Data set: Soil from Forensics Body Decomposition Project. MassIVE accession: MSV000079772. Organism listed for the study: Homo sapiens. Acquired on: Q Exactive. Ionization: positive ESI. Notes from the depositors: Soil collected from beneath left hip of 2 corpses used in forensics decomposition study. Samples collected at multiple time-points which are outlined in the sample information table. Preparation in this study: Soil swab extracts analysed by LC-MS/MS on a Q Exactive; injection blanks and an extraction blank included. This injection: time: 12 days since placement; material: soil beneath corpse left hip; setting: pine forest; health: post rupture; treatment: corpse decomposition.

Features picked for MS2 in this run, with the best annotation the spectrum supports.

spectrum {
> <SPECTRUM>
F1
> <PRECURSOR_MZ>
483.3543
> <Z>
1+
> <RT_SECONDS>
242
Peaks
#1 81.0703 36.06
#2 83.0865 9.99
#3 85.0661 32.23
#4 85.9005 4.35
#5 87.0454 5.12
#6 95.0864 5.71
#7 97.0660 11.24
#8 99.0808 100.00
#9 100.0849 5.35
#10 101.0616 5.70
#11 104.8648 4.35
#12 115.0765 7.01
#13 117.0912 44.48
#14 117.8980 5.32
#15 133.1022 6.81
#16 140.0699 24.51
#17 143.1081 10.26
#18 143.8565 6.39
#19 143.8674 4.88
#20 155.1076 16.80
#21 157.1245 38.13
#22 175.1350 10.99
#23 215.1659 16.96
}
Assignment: The ion is C24H51O9+. Likely class: Organooxygen compounds.
Peaks:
215.1659: C12H23O3+
155.1076: C9H15O2+
133.1022: C10H13+
117.0912: C6H13O2+
115.0765: C6H11O2+
99.0808: C6H11O+
97.0660: C6H9O+
95.0864: C7H11+
83.0865: C6H11+
81.0703: C6H9+

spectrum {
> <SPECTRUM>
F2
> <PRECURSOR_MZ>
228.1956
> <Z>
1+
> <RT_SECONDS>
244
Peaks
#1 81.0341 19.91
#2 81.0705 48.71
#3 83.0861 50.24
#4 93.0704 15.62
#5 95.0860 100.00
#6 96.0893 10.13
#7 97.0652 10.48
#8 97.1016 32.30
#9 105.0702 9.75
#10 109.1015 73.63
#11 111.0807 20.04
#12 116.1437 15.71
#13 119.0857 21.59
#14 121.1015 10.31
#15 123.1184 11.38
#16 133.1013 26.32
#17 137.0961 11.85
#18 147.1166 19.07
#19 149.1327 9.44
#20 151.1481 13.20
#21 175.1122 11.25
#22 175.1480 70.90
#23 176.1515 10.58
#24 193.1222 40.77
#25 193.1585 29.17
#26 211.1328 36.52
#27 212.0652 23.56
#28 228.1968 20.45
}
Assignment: The ion is C13H26NO2+.
Peaks:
228.1968: precursor
193.1585: C13H21O+ loss of H2O + NH3
175.1480: C13H19+ loss of 2 H2O + NH3
151.1481: C11H19+ loss of C2H7NO2
149.1327: C11H17+ loss of C2H9NO2
147.1166: C11H15+ loss of C2H11NO2
133.1013: C10H13+ loss of C3H13NO2
119.0857: C9H11+
116.1437: C7H18N+
111.0807: C7H11O+
109.1015: C8H13+
105.0702: C8H9+
97.1016: C7H13+
97.0652: C6H9O+
95.0860: C7H11+
93.0704: C7H9+
83.0861: C6H11+
81.0705: C6H9+
81.0341: C5H5O+

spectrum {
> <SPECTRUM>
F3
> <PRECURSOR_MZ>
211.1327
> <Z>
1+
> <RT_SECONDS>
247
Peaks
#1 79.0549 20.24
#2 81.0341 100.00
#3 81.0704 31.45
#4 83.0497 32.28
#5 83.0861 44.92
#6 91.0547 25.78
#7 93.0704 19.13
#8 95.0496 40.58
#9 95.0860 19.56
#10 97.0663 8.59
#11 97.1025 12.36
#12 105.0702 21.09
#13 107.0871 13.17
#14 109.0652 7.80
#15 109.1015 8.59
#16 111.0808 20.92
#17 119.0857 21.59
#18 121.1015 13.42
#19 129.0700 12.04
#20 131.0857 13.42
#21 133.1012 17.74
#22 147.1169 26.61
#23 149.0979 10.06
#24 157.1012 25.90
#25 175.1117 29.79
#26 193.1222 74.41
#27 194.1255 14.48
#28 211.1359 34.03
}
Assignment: The ion is C12H19O3+.
Peaks:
193.1222: C12H17O2+ loss of H2O
175.1117: C12H15O+ loss of 2 H2O
157.1012: C12H13+ loss of 3 H2O
147.1169: C11H15+ loss of CH2O2 + H2O
133.1012: C10H13+ loss of C2H6O3
131.0857: C10H11+ loss of C2H8O3
129.0700: C10H9+ loss of C2H10O3
119.0857: C9H11+ loss of C3H8O3
111.0808: C7H11O+
109.1015: C8H13+
109.0652: C7H9O+
105.0702: C8H9+
95.0860: C7H11+
95.0496: C6H7O+
93.0704: C7H9+
91.0547: C7H7+
83.0861: C6H11+
83.0497: C5H7O+
81.0704: C6H9+
81.0341: C5H5O+
79.0549: C6H7+

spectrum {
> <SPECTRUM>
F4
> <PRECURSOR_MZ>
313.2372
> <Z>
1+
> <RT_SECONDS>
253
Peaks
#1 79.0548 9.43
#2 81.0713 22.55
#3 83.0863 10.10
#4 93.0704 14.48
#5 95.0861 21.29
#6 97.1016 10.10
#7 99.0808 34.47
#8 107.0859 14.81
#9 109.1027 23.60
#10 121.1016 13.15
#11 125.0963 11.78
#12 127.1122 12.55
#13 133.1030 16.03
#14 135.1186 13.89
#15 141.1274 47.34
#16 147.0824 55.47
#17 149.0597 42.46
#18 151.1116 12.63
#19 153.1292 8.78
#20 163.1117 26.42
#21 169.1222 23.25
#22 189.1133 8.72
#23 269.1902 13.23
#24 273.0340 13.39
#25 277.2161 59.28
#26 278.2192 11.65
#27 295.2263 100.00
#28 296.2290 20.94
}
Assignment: The ion is C18H33O4+.
Peaks:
295.2263: C18H31O3+ loss of H2O
277.2161: C18H29O2+ loss of 2 H2O
189.1133: C9H17O4+
169.1222: C10H17O2+
163.1117: C11H15O+
151.1116: C10H15O+
149.0597: C9H9O2+
141.1274: C9H17O+
127.1122: C8H15O+
125.0963: C8H13O+
107.0859: C8H11+
99.0808: C6H11O+
97.1016: C7H13+
95.0861: C7H11+
93.0704: C7H9+
83.0863: C6H11+
79.0548: C6H7+

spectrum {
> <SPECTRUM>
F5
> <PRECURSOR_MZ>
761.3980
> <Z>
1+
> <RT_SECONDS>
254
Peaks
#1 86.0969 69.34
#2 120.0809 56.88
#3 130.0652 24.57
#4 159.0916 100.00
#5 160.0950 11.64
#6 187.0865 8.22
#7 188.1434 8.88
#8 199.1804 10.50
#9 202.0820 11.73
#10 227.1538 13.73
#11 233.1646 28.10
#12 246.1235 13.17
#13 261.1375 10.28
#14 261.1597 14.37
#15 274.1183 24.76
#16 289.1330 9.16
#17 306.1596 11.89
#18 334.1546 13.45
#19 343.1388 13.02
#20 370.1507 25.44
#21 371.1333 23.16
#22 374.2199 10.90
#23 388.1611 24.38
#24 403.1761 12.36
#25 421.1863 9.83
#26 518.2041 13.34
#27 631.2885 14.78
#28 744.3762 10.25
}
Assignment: Likely formula C39H52N8O8 ([M+H]+, ion C39H53N8O8+). Likely class: Carboxylic acids and derivatives.
Peaks:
744.3762: C39H50N7O8+ loss of NH3
631.2885: C33H39N6O7+
518.2041: C27H28N5O6+
334.1546: C20H20N3O2+
306.1596: C19H20N3O+
274.1183: C14H16N3O3+
261.1597: C15H21N2O2+
261.1375: C15H19NO3+•
246.1235: C13H16N3O2+
233.1646: C14H21N2O+
227.1538: C15H19N2+
202.0820: C7H12N3O4+
199.1804: C11H23N2O+
188.1434: C13H18N+
187.0865: C11H11N2O+
159.0916: C10H11N2+
130.0652: C9H8N+
120.0809: C8H10N+
86.0969: C5H12N+

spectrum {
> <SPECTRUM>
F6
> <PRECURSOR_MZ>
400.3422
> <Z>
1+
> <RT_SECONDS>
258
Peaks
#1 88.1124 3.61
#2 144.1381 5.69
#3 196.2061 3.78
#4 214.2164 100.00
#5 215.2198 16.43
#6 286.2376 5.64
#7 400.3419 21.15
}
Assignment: The ion is C23H46NO4+.
Peaks:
400.3419: precursor
286.2376: C16H32NO3+
214.2164: C13H28NO+
144.1381: C8H18NO+

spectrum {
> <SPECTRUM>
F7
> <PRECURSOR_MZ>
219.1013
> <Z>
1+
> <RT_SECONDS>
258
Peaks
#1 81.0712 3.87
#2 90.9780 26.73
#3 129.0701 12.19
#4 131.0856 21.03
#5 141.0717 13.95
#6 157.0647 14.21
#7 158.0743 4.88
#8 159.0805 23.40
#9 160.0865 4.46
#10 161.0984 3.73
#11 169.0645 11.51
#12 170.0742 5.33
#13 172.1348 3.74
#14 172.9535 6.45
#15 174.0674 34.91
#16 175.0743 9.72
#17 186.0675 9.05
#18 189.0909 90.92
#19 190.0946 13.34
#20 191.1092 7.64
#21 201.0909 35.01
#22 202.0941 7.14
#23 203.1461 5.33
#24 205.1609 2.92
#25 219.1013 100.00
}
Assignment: The ion is C13H15O3+.
Peaks:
219.1013: precursor
201.0909: C13H13O2+ loss of H2O
189.0909: C12H13O2+ loss of CH2O
174.0674: C11H10O2+•
169.0645: C12H9O+ loss of CH6O2
159.0805: C11H11O+ loss of C2H4O2
157.0647: C11H9O+ loss of C2H6O2
131.0856: C10H11+ loss of C3H4O3
129.0701: C10H9+ loss of C3H6O3

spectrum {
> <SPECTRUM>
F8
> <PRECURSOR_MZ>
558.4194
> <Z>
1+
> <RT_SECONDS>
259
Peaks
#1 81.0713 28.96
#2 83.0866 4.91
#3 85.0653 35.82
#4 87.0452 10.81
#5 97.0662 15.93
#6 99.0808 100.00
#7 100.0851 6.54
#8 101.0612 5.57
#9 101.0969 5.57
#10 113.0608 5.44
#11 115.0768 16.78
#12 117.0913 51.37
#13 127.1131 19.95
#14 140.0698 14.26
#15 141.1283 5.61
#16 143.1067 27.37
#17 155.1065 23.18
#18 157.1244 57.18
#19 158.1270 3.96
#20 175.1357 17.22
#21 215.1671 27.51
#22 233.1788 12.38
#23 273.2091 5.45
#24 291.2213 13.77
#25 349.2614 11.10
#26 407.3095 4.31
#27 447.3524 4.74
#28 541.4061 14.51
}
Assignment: The ion is C27H60NO10+.
Peaks:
291.2213: C18H29NO2+•
233.1788: C15H23NO+•
215.1671: C15H21N+•
175.1357: C12H17N+•
155.1065: C9H15O2+
143.1067: C8H15O2+
141.1283: C9H17O+
117.0913: C6H13O2+
113.0608: C6H9O2+
101.0969: C6H13O+
99.0808: C6H11O+
87.0452: C4H7O2+
85.0653: C5H9O+
83.0866: C6H11+
